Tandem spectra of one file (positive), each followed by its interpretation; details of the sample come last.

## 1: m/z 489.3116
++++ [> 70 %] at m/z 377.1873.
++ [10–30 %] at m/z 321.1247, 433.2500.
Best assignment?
Ion C29H46O4P+, likely [M+H]+ of C29H45O4P; structure open. Estimated probability 0.92. Elutes at 762 s.
Candidates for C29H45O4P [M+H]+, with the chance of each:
- bis(2,4-ditert-butylphenyl) methyl phosphate, COP(=O)(Oc1ccc(C(C)(C)C)cc1C(C)(C)C)Oc1ccc(C(C)(C)C)cc1C(C)(C)C, p=0.37
- other, p=0.63
Peak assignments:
- m/z 433.2500 C25H38O4P+ (loss of C4H8)
- m/z 377.1873 C21H30O4P+
- m/z 321.1247 C17H22O4P+

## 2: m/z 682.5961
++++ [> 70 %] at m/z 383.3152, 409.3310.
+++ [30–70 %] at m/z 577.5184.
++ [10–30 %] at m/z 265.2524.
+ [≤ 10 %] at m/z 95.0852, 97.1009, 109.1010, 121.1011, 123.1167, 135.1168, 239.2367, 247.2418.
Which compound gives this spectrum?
[M+NH4]+ of TG 38:1, C41H76O6 (rule-based lipid annotation). Elutes at 1479 s.
Peak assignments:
- m/z 577.5184 C37H69O4+
- m/z 409.3310 C25H45O4+
- m/z 383.3152 C23H43O4+
- m/z 265.2524 C18H33O+
- m/z 247.2418 C18H31+
- m/z 239.2367 C16H31O+
- m/z 135.1168 C10H15+
- m/z 123.1167 C9H15+
- m/z 121.1011 C9H13+
- m/z 109.1010 C8H13+
- m/z 97.1009 C7H13+
- m/z 95.0852 C7H11+

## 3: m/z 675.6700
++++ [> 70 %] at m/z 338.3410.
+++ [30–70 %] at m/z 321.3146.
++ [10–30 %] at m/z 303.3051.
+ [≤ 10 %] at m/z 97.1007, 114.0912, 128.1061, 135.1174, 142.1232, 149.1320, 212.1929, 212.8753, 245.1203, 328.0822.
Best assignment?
Ion formula C44H87N2O2+; adduct and structure open. Estimated probability 0.98. Elutes at 826 s.
Peak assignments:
- m/z 338.3410 C22H44NO+
- m/z 321.3146 C22H41O+
- m/z 303.3051 C22H39+
- m/z 149.1320 C11H17+
- m/z 142.1232 C8H16NO+
- m/z 135.1174 C10H15+
- m/z 128.1061 C7H14NO+
- m/z 114.0912 C6H12NO+
- m/z 97.1007 C7H13+

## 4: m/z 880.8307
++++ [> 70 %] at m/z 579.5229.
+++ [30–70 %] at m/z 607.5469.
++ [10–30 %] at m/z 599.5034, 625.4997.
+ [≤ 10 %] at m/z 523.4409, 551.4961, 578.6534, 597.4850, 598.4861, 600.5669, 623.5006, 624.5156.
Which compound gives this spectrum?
Ion formula C55H110NO6+; adduct and structure open. Likely class: Glycerolipids. Estimated probability 0.97. Elutes at 1756 s.

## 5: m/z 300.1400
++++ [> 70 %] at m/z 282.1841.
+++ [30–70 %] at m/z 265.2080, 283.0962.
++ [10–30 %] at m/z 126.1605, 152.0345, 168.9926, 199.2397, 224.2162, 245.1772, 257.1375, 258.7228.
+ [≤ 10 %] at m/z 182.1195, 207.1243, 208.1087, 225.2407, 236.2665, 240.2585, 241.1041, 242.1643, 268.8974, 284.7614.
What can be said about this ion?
Unknown. Elutes at 806 s.

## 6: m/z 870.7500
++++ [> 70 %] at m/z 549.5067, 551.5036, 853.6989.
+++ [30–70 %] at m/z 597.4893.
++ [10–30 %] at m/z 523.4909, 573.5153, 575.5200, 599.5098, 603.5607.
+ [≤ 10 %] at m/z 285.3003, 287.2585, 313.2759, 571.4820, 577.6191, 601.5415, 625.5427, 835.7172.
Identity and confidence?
[M+NH4]+ of TG 52:5, C55H96O6 (rule-based lipid annotation). Elutes at 1627 s.
Peak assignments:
- m/z 835.7172 C55H95O5+ (loss of H2O + NH3)
- m/z 601.5415 C36H73O6+
- m/z 597.4893 C39H65O4+
- m/z 551.5036 C35H67O4+
- m/z 287.2585 C17H35O3+

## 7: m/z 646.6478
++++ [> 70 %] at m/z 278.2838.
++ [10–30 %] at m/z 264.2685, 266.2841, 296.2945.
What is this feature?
Ion formula C43H84NO2+; adduct and structure open. Likely class: Sphingolipids. Estimated probability 0.99. Elutes at 1529 s.
Peak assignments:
- m/z 296.2945 C19H38NO+
- m/z 278.2838 C19H36N+
- m/z 266.2841 C18H36N+
- m/z 264.2685 C18H34N+

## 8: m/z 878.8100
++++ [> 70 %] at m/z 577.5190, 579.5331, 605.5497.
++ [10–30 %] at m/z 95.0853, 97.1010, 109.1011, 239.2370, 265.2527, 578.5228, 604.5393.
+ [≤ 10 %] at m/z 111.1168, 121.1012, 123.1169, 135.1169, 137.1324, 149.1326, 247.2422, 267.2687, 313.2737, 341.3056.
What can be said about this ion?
[M+NH4]+ of TG 52:1, C55H104O6 (rule-based lipid annotation). Elutes at 1730 s.
Peak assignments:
- m/z 605.5497 C39H73O4+
- m/z 604.5393 C39H72O4+•
- m/z 579.5331 C37H71O4+
- m/z 577.5190 C37H69O4+
- m/z 341.3056 C21H41O3+
- m/z 313.2737 C19H37O3+
- m/z 267.2687 C18H35O+
- m/z 265.2527 C18H33O+
- m/z 247.2422 C18H31+
- m/z 239.2370 C16H31O+
- m/z 149.1326 C11H17+
- m/z 137.1324 C10H17+
- m/z 135.1169 C10H15+
- m/z 123.1169 C9H15+
- m/z 121.1012 C9H13+
- m/z 111.1168 C8H15+
- m/z 109.1011 C8H13+
- m/z 97.1010 C7H13+
- m/z 95.0853 C7H11+

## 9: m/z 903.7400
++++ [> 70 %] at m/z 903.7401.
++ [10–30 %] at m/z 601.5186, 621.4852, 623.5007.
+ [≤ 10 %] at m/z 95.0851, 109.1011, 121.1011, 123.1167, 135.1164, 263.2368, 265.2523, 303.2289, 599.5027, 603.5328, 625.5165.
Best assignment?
Ion C57H100NaO6+, likely [M+Na]+ of C57H100O6; structure open. Likely class: Glycerolipids. Estimated probability 0.95. Elutes at 1635 s.
Peak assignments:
- m/z 903.7401 precursor
- m/z 303.2289 C18H32NaO2+
- m/z 265.2523 C18H33O+
- m/z 263.2368 C18H31O+
- m/z 135.1164 C10H15+
- m/z 123.1167 C9H15+
- m/z 121.1011 C9H13+
- m/z 109.1011 C8H13+
- m/z 95.0851 C7H11+

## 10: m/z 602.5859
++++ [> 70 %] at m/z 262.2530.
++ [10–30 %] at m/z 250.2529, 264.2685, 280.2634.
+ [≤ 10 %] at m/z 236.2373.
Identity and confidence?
Ion formula C40H76NO2+; adduct and structure open. Likely class: Fatty Acyls. Estimated probability 1.00. Elutes at 1420 s.
Peak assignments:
- m/z 280.2634 C18H34NO+
- m/z 264.2685 C18H34N+
- m/z 262.2530 C18H32N+
- m/z 250.2529 C17H32N+
- m/z 236.2373 C16H30N+

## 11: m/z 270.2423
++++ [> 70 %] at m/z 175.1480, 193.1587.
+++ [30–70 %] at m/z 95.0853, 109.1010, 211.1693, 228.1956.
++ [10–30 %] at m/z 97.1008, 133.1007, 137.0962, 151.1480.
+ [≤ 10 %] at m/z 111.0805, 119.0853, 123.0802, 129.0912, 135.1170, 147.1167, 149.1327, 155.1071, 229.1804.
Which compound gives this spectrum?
Ion formula C16H32NO2+; adduct and structure open. Estimated probability 0.99. Elutes at 586 s.
Peak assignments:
- m/z 228.1956 C13H26NO2+ (loss of C3H6)
- m/z 211.1693 C13H23O2+ (loss of C3H9N)
- m/z 193.1587 C13H21O+ (loss of C3H11NO)
- m/z 175.1480 C13H19+ (loss of C3H13NO2)
- m/z 155.1071 C9H15O2+
- m/z 151.1480 C11H19+
- m/z 147.1167 C11H15+
- m/z 137.0962 C9H13O+
- m/z 135.1170 C10H15+
- m/z 133.1007 C10H13+
- m/z 129.0912 C7H13O2+
- m/z 123.0802 C8H11O+
- m/z 119.0853 C9H11+
- m/z 111.0805 C7H11O+
- m/z 109.1010 C8H13+
- m/z 97.1008 C7H13+
- m/z 95.0853 C7H11+

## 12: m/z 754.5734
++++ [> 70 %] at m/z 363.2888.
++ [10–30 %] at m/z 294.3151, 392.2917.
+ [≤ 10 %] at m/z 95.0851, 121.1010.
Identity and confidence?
Ion formula C43H81NO7P+; adduct and structure open. Likely class: Glycerophospholipids. Estimated probability 1.00. Elutes at 1346 s.
Peak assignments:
- m/z 392.2917 C20H43NO4P+
- m/z 363.2888 C23H39O3+
- m/z 294.3151 C20H40N+
- m/z 121.1010 C9H13+
- m/z 95.0851 C7H11+

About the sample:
MS platform: LTQ Velos ETD
Preparation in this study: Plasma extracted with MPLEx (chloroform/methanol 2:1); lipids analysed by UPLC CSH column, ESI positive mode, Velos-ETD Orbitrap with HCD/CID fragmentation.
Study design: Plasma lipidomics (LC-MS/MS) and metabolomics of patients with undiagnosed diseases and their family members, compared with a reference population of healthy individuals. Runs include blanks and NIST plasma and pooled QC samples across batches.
Method: LC-MS/MS lipidomics, positive mode
Run type: pooled QC
Project: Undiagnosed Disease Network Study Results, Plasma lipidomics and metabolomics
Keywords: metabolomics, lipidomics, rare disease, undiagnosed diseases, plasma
